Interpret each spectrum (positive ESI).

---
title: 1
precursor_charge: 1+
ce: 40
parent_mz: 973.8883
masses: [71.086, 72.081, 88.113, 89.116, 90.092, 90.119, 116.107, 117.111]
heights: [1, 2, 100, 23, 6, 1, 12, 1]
The ion is C61H117N2O6+. Another ion of the same compound would help confirm this. tR 16.1 min.
Fragment ions: 88.113 C5H14N+ | 90.092 C4H12NO+ | 116.107 C6H14NO+

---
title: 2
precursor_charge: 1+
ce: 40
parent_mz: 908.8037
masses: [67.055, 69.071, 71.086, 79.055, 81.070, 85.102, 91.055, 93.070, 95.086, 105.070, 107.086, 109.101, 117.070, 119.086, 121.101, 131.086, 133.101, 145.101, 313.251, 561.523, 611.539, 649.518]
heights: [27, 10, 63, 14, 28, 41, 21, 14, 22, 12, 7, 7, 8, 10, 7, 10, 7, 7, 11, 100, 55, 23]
Likely formula C59H102O5 ([M+NH4]+, ion C59H106NO5+). Likely class: Glycerolipids. tR 16.2 min.
Fragment ions: 67.055 C5H7+ | 69.071 C5H9+ | 71.086 C5H11+ | 79.055 C6H7+ | 81.070 C6H9+ | 85.102 C6H13+ | 91.055 C7H7+ | 93.070 C7H9+ | 95.086 C7H11+ | 105.070 C8H9+ | 107.086 C8H11+ | 109.101 C8H13+ | 117.070 C9H9+ | 119.086 C9H11+ | 121.101 C9H13+ | 131.086 C10H11+ | 133.101 C10H13+ | 145.101 C11H13+ | 561.523 C37H69O3+ | 611.539 C41H71O3+

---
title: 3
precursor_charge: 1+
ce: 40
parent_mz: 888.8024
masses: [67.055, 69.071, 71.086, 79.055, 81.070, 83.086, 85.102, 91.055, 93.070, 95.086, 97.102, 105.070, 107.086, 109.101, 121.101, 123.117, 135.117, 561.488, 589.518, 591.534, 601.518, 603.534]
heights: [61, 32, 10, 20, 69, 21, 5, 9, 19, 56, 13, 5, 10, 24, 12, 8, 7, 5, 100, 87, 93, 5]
[M+NH4]+ of TG 53:3, C56H102O6 (rule-based lipid annotation). tR 16.2 min.
Fragment ions: 67.055 C5H7+ | 69.071 C5H9+ | 71.086 C5H11+ | 79.055 C6H7+ | 81.070 C6H9+ | 83.086 C6H11+ | 85.102 C6H13+ | 91.055 C7H7+ | 93.070 C7H9+ | 95.086 C7H11+ | 97.102 C7H13+ | 105.070 C8H9+ | 107.086 C8H11+ | 109.101 C8H13+ | 121.101 C9H13+ | 123.117 C9H15+ | 135.117 C10H15+ | 561.488 C36H65O4+ | 589.518 C38H69O4+ | 591.534 C38H71O4+ | 601.518 C39H69O4+ | 603.534 C39H71O4+

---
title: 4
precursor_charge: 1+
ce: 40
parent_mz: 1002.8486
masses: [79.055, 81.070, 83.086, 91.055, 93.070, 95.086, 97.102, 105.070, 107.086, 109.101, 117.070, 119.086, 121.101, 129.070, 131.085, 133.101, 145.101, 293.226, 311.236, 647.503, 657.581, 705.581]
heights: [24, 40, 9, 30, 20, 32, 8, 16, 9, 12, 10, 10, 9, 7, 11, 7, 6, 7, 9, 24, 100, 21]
triacylglycerol; TG 62:9; C65H108O6; [M+NH4]+. tR 16.2 min.
Fragment ions: 79.055 C6H7+ | 81.070 C6H9+ | 83.086 C6H11+ | 91.055 C7H7+ | 93.070 C7H9+ | 95.086 C7H11+ | 97.102 C7H13+ | 105.070 C8H9+ | 107.086 C8H11+ | 109.101 C8H13+ | 117.070 C9H9+ | 119.086 C9H11+ | 121.101 C9H13+ | 129.070 C10H9+ | 131.085 C10H11+ | 133.101 C10H13+ | 145.101 C11H13+ | 293.226 C22H29+ | 311.236 C22H31O+ | 647.503 C43H67O4+ | 657.581 C43H77O4+ | 705.581 C47H77O4+

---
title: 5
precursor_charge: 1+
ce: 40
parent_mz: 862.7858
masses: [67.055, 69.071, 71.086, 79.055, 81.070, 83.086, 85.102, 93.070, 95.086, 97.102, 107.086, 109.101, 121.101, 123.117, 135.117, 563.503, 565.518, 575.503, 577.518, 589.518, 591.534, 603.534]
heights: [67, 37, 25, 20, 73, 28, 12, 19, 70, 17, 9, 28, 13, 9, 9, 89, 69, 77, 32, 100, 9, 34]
Level 3: TG 51:2 | C54H100O6 | [M+NH4]+. tR 16.2 min.
Fragment ions: 67.055 C5H7+ | 69.071 C5H9+ | 71.086 C5H11+ | 79.055 C6H7+ | 81.070 C6H9+ | 83.086 C6H11+ | 85.102 C6H13+ | 93.070 C7H9+ | 95.086 C7H11+ | 97.102 C7H13+ | 107.086 C8H11+ | 109.101 C8H13+ | 121.101 C9H13+ | 123.117 C9H15+ | 135.117 C10H15+ | 563.503 C36H67O4+ | 565.518 C36H69O4+ | 575.503 C37H67O4+ | 577.518 C37H69O4+ | 589.518 C38H69O4+ | 591.534 C38H71O4+ | 603.534 C39H71O4+

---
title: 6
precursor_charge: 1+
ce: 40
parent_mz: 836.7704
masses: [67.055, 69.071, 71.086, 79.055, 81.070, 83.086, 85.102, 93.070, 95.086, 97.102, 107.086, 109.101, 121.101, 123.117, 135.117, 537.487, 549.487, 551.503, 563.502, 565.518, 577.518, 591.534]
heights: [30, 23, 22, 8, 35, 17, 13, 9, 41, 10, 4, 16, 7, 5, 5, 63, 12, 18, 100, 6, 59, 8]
Level 3: TG 49:1 | C52H98O6 | [M+NH4]+. Sum composition; the individual chains are not resolved. tR 16.2 min.
Fragment ions: 67.055 C5H7+ | 69.071 C5H9+ | 71.086 C5H11+ | 79.055 C6H7+ | 81.070 C6H9+ | 83.086 C6H11+ | 85.102 C6H13+ | 93.070 C7H9+ | 95.086 C7H11+ | 97.102 C7H13+ | 109.101 C8H13+ | 121.101 C9H13+ | 123.117 C9H15+ | 135.117 C10H15+ | 537.487 C34H65O4+ | 549.487 C35H65O4+ | 551.503 C35H67O4+ | 563.502 C36H67O4+ | 565.518 C36H69O4+ | 577.518 C37H69O4+ | 591.534 C38H71O4+

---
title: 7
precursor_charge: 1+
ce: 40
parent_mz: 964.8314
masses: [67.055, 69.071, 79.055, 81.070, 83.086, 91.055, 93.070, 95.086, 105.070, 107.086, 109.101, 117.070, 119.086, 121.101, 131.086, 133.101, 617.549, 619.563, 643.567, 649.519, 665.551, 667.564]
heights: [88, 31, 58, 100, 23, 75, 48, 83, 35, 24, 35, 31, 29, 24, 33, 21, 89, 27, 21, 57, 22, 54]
Likely formula C62H106O6 ([M+NH4]+, ion C62H110NO6+). Likely class: Glycerolipids. tR 16.2 min.
Fragment ions: 67.055 C5H7+ | 69.071 C5H9+ | 79.055 C6H7+ | 81.070 C6H9+ | 83.086 C6H11+ | 91.055 C7H7+ | 93.070 C7H9+ | 95.086 C7H11+ | 105.070 C8H9+ | 107.086 C8H11+ | 109.101 C8H13+ | 117.070 C9H9+ | 119.086 C9H11+ | 121.101 C9H13+ | 131.086 C10H11+ | 133.101 C10H13+ | 617.549 C40H73O4+ | 643.567 C42H75O4+ | 649.519 C43H69O4+ | 665.551 C44H73O4+ | 667.564 C44H75O4+

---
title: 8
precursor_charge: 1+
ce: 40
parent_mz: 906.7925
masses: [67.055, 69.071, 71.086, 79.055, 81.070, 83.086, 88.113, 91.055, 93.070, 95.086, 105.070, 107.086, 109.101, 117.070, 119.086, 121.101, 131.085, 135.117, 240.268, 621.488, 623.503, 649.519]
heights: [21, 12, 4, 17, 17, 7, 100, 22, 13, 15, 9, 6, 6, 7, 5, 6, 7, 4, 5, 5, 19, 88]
The ion is C59H104NO5+. Another ion of the same compound would help confirm this. tR 16.2 min.
Fragment ions: 67.055 C5H7+ | 69.071 C5H9+ | 71.086 C5H11+ | 79.055 C6H7+ | 81.070 C6H9+ | 83.086 C6H11+ | 88.113 C5H14N+ | 91.055 C7H7+ | 93.070 C7H9+ | 95.086 C7H11+ | 105.070 C8H9+ | 107.086 C8H11+ | 109.101 C8H13+ | 117.070 C9H9+ | 119.086 C9H11+ | 121.101 C9H13+ | 131.085 C10H11+ | 621.488 C41H65O4+ | 623.503 C41H67O4+ | 649.519 C43H69O4+

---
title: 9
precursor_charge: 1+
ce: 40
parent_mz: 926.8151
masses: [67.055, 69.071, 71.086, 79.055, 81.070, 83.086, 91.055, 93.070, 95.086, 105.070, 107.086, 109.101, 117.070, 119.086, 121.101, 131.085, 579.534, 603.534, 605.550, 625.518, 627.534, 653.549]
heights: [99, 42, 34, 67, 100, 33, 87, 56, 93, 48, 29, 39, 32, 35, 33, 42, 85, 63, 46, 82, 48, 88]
Level 3: TG 56:5 | C59H104O6 | [M+NH4]+. tR 16.3 min.
Fragment ions: 67.055 C5H7+ | 69.071 C5H9+ | 71.086 C5H11+ | 79.055 C6H7+ | 81.070 C6H9+ | 83.086 C6H11+ | 91.055 C7H7+ | 93.070 C7H9+ | 95.086 C7H11+ | 105.070 C8H9+ | 107.086 C8H11+ | 109.101 C8H13+ | 117.070 C9H9+ | 119.086 C9H11+ | 121.101 C9H13+ | 131.085 C10H11+ | 579.534 C37H71O4+ | 603.534 C39H71O4+ | 605.550 C39H73O4+ | 625.518 C41H69O4+ | 627.534 C41H71O4+ | 653.549 C43H73O4+

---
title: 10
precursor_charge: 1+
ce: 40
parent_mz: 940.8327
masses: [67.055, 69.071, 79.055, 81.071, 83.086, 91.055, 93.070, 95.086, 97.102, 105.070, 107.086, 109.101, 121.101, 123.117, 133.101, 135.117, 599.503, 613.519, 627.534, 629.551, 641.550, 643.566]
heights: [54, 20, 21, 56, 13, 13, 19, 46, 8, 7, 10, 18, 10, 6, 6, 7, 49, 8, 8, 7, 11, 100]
[M+NH4]+ of TG 57:5, C60H106O6 (rule-based lipid annotation). tR 16.3 min.
Fragment ions: 67.055 C5H7+ | 69.071 C5H9+ | 79.055 C6H7+ | 81.071 C6H9+ | 83.086 C6H11+ | 91.055 C7H7+ | 93.070 C7H9+ | 95.086 C7H11+ | 97.102 C7H13+ | 105.070 C8H9+ | 107.086 C8H11+ | 109.101 C8H13+ | 121.101 C9H13+ | 123.117 C9H15+ | 133.101 C10H13+ | 135.117 C10H15+ | 599.503 C39H67O4+ | 613.519 C40H69O4+ | 627.534 C41H71O4+ | 629.551 C41H73O4+ | 641.550 C42H73O4+ | 643.566 C42H75O4+

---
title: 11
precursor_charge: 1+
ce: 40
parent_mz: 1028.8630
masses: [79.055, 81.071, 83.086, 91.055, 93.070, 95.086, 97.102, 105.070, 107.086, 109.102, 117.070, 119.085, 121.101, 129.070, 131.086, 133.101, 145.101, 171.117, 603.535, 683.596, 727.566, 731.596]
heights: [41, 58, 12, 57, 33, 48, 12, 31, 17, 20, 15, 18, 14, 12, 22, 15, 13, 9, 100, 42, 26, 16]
The ion is C67H114NO6+. Likely class: Glycerolipids. tR 16.3 min.
Fragment ions: 79.055 C6H7+ | 81.071 C6H9+ | 83.086 C6H11+ | 91.055 C7H7+ | 93.070 C7H9+ | 95.086 C7H11+ | 97.102 C7H13+ | 105.070 C8H9+ | 107.086 C8H11+ | 109.102 C8H13+ | 117.070 C9H9+ | 119.085 C9H11+ | 121.101 C9H13+ | 129.070 C10H9+ | 131.086 C10H11+ | 133.101 C10H13+ | 145.101 C11H13+ | 171.117 C13H15+ | 603.535 C39H71O4+ | 683.596 C45H79O4+ | 727.566 C49H75O4+ | 731.596 C49H79O4+

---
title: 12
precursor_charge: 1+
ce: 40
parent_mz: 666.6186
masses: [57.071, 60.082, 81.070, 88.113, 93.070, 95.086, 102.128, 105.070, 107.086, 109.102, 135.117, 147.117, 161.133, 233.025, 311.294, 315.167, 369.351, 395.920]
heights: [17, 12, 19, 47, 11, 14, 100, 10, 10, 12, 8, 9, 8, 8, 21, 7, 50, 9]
The ion is C45H80NO2+. Likely class: Steroids and steroid derivatives. tR 16.3 min.
Fragment ions: 57.071 C4H9+ | 81.070 C6H9+ | 93.070 C7H9+ | 95.086 C7H11+ | 105.070 C8H9+ | 107.086 C8H11+ | 109.102 C8H13+ | 135.117 C10H15+ | 147.117 C11H15+ | 161.133 C12H17+ | 311.294 C20H39O2+ | 369.351 C27H45+

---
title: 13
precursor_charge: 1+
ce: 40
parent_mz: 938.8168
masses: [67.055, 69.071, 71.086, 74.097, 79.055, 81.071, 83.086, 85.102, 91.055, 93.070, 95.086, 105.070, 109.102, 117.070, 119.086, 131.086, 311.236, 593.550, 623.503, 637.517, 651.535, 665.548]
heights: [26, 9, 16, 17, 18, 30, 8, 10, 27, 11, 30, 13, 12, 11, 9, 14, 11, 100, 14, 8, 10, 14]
The ion is C60H108NO6+. Likely class: Glycerolipids. tR 16.3 min.
Fragment ions: 67.055 C5H7+ | 69.071 C5H9+ | 71.086 C5H11+ | 79.055 C6H7+ | 81.071 C6H9+ | 83.086 C6H11+ | 85.102 C6H13+ | 91.055 C7H7+ | 93.070 C7H9+ | 95.086 C7H11+ | 105.070 C8H9+ | 109.102 C8H13+ | 117.070 C9H9+ | 119.086 C9H11+ | 131.086 C10H11+ | 593.550 C38H73O4+ | 623.503 C41H67O4+ | 637.517 C42H69O4+ | 651.535 C43H71O4+

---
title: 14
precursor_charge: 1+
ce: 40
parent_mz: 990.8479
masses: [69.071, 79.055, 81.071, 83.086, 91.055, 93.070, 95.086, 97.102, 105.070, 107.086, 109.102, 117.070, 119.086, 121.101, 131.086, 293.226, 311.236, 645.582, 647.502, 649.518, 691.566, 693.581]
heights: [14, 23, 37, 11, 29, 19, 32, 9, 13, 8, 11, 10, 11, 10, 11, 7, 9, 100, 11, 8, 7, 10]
Likely formula C64H108O6 ([M+NH4]+, ion C64H112NO6+). Likely class: Glycerolipids. tR 16.3 min.
Fragment ions: 69.071 C5H9+ | 79.055 C6H7+ | 81.071 C6H9+ | 83.086 C6H11+ | 91.055 C7H7+ | 93.070 C7H9+ | 95.086 C7H11+ | 97.102 C7H13+ | 105.070 C8H9+ | 107.086 C8H11+ | 109.102 C8H13+ | 117.070 C9H9+ | 119.086 C9H11+ | 121.101 C9H13+ | 131.086 C10H11+ | 293.226 C22H29+ | 645.582 C42H77O4+ | 647.502 C43H67O4+ | 649.518 C43H69O4+ | 691.566 C46H75O4+ | 693.581 C46H77O4+

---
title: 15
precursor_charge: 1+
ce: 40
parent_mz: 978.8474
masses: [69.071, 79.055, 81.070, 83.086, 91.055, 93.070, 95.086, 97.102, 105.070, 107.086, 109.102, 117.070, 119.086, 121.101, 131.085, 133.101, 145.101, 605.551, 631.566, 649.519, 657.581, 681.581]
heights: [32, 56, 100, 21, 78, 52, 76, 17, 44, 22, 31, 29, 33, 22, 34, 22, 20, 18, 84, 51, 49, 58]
[M+NH4]+ of TG 60:7, C63H108O6 (rule-based lipid annotation). tR 16.3 min.
Fragment ions: 69.071 C5H9+ | 79.055 C6H7+ | 81.070 C6H9+ | 83.086 C6H11+ | 91.055 C7H7+ | 93.070 C7H9+ | 95.086 C7H11+ | 97.102 C7H13+ | 105.070 C8H9+ | 107.086 C8H11+ | 109.102 C8H13+ | 117.070 C9H9+ | 119.086 C9H11+ | 121.101 C9H13+ | 131.085 C10H11+ | 133.101 C10H13+ | 145.101 C11H13+ | 605.551 C39H73O4+ | 631.566 C41H75O4+ | 649.519 C43H69O4+ | 657.581 C43H77O4+ | 681.581 C45H77O4+

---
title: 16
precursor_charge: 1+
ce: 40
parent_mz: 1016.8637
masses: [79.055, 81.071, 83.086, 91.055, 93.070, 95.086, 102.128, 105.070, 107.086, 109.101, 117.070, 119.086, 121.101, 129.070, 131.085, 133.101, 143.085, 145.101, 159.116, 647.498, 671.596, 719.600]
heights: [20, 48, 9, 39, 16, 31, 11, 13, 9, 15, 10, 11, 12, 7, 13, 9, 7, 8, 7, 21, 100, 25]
The ion is C66H114NO6+. Likely class: Glycerolipids. tR 16.4 min.
Fragment ions: 79.055 C6H7+ | 81.071 C6H9+ | 83.086 C6H11+ | 91.055 C7H7+ | 93.070 C7H9+ | 95.086 C7H11+ | 105.070 C8H9+ | 107.086 C8H11+ | 109.101 C8H13+ | 117.070 C9H9+ | 119.086 C9H11+ | 121.101 C9H13+ | 129.070 C10H9+ | 131.085 C10H11+ | 133.101 C10H13+ | 143.085 C11H11+ | 145.101 C11H13+ | 671.596 C44H79O4+ | 719.600 C48H79O4+

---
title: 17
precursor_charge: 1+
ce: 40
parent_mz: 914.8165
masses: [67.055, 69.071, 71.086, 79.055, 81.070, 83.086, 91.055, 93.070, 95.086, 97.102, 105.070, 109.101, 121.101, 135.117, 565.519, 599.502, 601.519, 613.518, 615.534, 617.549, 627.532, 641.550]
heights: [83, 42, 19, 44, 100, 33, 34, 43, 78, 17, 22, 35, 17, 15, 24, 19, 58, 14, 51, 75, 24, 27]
[M+NH4]+ of TG 55:4, C58H104O6 (rule-based lipid annotation). tR 16.4 min.
Fragment ions: 67.055 C5H7+ | 69.071 C5H9+ | 71.086 C5H11+ | 79.055 C6H7+ | 81.070 C6H9+ | 83.086 C6H11+ | 91.055 C7H7+ | 93.070 C7H9+ | 95.086 C7H11+ | 97.102 C7H13+ | 105.070 C8H9+ | 109.101 C8H13+ | 121.101 C9H13+ | 135.117 C10H15+ | 565.519 C36H69O4+ | 599.502 C39H67O4+ | 601.519 C39H69O4+ | 613.518 C40H69O4+ | 615.534 C40H71O4+ | 617.549 C40H73O4+ | 641.550 C42H73O4+

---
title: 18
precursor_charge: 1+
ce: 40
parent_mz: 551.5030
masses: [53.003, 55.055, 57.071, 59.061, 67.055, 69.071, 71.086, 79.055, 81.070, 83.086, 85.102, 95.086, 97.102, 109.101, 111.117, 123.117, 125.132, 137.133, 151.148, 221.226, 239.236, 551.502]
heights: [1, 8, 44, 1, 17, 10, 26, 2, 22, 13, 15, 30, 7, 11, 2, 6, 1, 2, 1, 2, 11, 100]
The ion is C35H67O4+. Likely class: Glycerolipids. tR 16.4 min.
Fragment ions: 55.055 C4H7+ | 57.071 C4H9+ | 67.055 C5H7+ | 69.071 C5H9+ | 71.086 C5H11+ | 81.070 C6H9+ | 83.086 C6H11+ | 85.102 C6H13+ | 95.086 C7H11+ | 97.102 C7H13+ | 109.101 C8H13+ | 123.117 C9H15+ | 137.133 C10H17+ | 239.236 C16H31O+ | 551.502 C35H67O4+ precursor

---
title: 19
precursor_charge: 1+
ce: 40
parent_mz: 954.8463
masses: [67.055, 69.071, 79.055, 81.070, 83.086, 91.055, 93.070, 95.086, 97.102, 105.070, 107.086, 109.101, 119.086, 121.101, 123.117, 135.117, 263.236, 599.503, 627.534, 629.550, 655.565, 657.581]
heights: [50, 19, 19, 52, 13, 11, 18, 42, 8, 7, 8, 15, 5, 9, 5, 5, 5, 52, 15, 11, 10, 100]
Level 3: TG 58:5 | C61H108O6 | [M+NH4]+. tR 16.4 min.
Fragment ions: 67.055 C5H7+ | 69.071 C5H9+ | 79.055 C6H7+ | 81.070 C6H9+ | 83.086 C6H11+ | 91.055 C7H7+ | 93.070 C7H9+ | 95.086 C7H11+ | 97.102 C7H13+ | 105.070 C8H9+ | 107.086 C8H11+ | 109.101 C8H13+ | 119.086 C9H11+ | 121.101 C9H13+ | 123.117 C9H15+ | 135.117 C10H15+ | 263.236 C18H31O+ | 599.503 C39H67O4+ | 627.534 C41H71O4+ | 629.550 C41H73O4+ | 655.565 C43H75O4+ | 657.581 C43H77O4+

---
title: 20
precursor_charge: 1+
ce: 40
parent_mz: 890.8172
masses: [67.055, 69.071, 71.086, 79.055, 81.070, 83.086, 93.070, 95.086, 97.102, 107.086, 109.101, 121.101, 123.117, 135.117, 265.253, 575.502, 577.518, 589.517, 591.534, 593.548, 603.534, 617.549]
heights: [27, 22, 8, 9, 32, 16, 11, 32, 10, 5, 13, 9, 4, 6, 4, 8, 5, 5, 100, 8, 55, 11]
triacylglycerol; TG 53:2; C56H104O6; [M+NH4]+. tR 16.4 min.
Fragment ions: 67.055 C5H7+ | 69.071 C5H9+ | 71.086 C5H11+ | 79.055 C6H7+ | 81.070 C6H9+ | 83.086 C6H11+ | 93.070 C7H9+ | 95.086 C7H11+ | 97.102 C7H13+ | 107.086 C8H11+ | 109.101 C8H13+ | 121.101 C9H13+ | 123.117 C9H15+ | 135.117 C10H15+ | 265.253 C18H33O+ | 575.502 C37H67O4+ | 577.518 C37H69O4+ | 591.534 C38H71O4+ | 603.534 C39H71O4+ | 617.549 C40H73O4+

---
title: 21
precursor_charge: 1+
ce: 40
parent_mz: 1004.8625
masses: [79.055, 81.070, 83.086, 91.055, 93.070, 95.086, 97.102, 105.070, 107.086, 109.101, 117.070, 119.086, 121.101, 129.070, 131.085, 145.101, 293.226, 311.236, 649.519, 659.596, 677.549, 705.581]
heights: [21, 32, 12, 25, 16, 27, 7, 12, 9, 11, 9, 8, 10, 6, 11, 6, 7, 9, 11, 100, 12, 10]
Lipid: TG 62:8 (C65H110O6, [M+NH4]+). tR 16.5 min.
Fragment ions: 79.055 C6H7+ | 81.070 C6H9+ | 83.086 C6H11+ | 91.055 C7H7+ | 93.070 C7H9+ | 95.086 C7H11+ | 97.102 C7H13+ | 105.070 C8H9+ | 107.086 C8H11+ | 109.101 C8H13+ | 117.070 C9H9+ | 119.086 C9H11+ | 121.101 C9H13+ | 129.070 C10H9+ | 131.085 C10H11+ | 145.101 C11H13+ | 293.226 C22H29+ | 649.519 C43H69O4+ | 659.596 C43H79O4+ | 677.549 C45H73O4+ | 705.581 C47H77O4+

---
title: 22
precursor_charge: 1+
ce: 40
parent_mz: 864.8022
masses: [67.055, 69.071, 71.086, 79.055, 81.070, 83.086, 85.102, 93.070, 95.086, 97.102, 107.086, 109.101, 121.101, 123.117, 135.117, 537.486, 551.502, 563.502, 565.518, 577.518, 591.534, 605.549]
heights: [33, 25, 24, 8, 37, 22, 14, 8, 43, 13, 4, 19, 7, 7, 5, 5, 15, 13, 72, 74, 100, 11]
Lipid: TG 51:1 (C54H102O6, [M+NH4]+). tR 16.5 min.
Fragment ions: 67.055 C5H7+ | 69.071 C5H9+ | 71.086 C5H11+ | 79.055 C6H7+ | 81.070 C6H9+ | 83.086 C6H11+ | 85.102 C6H13+ | 93.070 C7H9+ | 95.086 C7H11+ | 97.102 C7H13+ | 109.101 C8H13+ | 121.101 C9H13+ | 123.117 C9H15+ | 135.117 C10H15+ | 551.502 C35H67O4+ | 563.502 C36H67O4+ | 565.518 C36H69O4+ | 577.518 C37H69O4+ | 591.534 C38H71O4+ | 605.549 C39H73O4+

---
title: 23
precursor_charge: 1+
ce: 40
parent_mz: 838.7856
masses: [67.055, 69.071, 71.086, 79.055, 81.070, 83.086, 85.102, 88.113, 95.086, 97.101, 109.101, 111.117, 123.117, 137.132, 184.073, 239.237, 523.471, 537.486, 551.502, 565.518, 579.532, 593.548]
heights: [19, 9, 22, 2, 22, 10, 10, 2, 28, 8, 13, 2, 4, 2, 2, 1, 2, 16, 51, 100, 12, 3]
triacylglycerol; TG 49:0; C52H100O6; [M+NH4]+. tR 16.5 min.
Fragment ions: 67.055 C5H7+ | 69.071 C5H9+ | 71.086 C5H11+ | 81.070 C6H9+ | 83.086 C6H11+ | 85.102 C6H13+ | 95.086 C7H11+ | 97.101 C7H13+ | 109.101 C8H13+ | 551.502 C35H67O4+ | 565.518 C36H69O4+

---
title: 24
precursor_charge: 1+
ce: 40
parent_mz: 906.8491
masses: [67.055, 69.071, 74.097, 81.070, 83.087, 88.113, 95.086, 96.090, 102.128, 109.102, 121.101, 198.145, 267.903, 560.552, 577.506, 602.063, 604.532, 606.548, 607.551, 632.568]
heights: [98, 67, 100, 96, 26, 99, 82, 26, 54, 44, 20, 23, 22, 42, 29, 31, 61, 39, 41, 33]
The ion is C57H112NO6+. Likely class: Glycerolipids. tR 16.5 min.
Fragment ions: 67.055 C5H7+ | 69.071 C5H9+ | 81.070 C6H9+ | 83.087 C6H11+ | 95.086 C7H11+ | 109.102 C8H13+ | 121.101 C9H13+ | 577.506 C36H67NO4+• | 606.548 C38H72NO4+

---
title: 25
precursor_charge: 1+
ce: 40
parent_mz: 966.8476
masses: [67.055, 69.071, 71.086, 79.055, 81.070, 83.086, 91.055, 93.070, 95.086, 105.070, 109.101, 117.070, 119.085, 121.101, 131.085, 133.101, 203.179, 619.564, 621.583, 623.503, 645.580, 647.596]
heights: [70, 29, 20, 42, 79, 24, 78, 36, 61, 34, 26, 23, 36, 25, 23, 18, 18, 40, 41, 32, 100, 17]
Likely formula C62H108O6 ([M+NH4]+, ion C62H112NO6+). Likely class: Glycerolipids. tR 16.5 min.
Fragment ions: 67.055 C5H7+ | 69.071 C5H9+ | 71.086 C5H11+ | 79.055 C6H7+ | 81.070 C6H9+ | 83.086 C6H11+ | 91.055 C7H7+ | 93.070 C7H9+ | 95.086 C7H11+ | 105.070 C8H9+ | 109.101 C8H13+ | 117.070 C9H9+ | 119.085 C9H11+ | 121.101 C9H13+ | 131.085 C10H11+ | 133.101 C10H13+ | 203.179 C15H23+ | 619.564 C40H75O4+ | 621.583 C40H77O4+ | 623.503 C41H67O4+ | 645.580 C42H77O4+ | 647.596 C42H79O4+

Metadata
Species: Mus musculus
Instrument: Thermo Q Exactive Plus Orbitrap
Method: positive ion mode, reversed phase C18
Material: heart
Genotype: Fgf21 floxed control (wild type)
Treatment: sham surgery (control)
Time: 2 weeks post-surgery
Data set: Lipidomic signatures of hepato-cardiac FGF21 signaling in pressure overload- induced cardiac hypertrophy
